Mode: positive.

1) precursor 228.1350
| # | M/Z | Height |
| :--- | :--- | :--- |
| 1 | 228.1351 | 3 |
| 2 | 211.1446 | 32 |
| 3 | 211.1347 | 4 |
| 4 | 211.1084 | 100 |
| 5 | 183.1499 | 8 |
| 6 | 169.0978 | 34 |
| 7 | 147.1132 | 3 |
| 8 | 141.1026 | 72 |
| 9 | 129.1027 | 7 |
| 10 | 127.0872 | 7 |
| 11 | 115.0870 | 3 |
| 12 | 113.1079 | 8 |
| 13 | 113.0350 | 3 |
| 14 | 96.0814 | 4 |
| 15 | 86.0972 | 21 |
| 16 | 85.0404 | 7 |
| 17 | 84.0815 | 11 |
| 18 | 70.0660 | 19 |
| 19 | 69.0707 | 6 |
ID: Likely formula C10H17N3O3 ([M+H]+, ion C10H18N3O3+). Likely class: Carboxylic acids and derivatives. Estimated probability 0.89. It comes off at 0.9 min.
Structure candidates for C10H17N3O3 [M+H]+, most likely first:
  8% Cordycedipeptide A, CCC(C)C1NC(=O)C(CC(N)=O)NC1=O
  6% CC(C)CC1NC(=O)C(CC(N)=O)NC1=O
  86% none of these
Fragment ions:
  m/z 69.0707 C5H9+ loss of C5H9N3O3
  m/z 70.0660 C4H8N+ loss of C6H10N2O3
  m/z 84.0815 C5H10N+ loss of C5H8N2O3
  m/z 85.0404 C3H5N2O+ loss of C7H13NO2
  m/z 86.0972 C5H12N+ loss of C5H6N2O3
  m/z 113.1079 C6H13N2+ loss of C4H5NO3
  m/z 127.0872 C6H11N2O+ loss of C4H7NO2
  m/z 129.1027 C6H13N2O+ loss of C4H5NO2
  m/z 141.1026 C7H13N2O+ loss of C3H5NO2
  m/z 169.0978 C8H13N2O2+ loss of C2H5NO
  m/z 211.1084 C10H15N2O3+ loss of NH3
  m/z 228.1351 precursor

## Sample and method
Sample origin: Bacillus simplex
Mass spectrometer: Q Exactive
Study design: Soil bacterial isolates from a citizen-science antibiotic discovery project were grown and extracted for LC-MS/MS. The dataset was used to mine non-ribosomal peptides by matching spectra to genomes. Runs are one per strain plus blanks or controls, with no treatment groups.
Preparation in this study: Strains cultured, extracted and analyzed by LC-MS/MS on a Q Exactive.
Strain: TAGEM15-70-B13
Data set: Tiny Earth JGI strains Batch 1
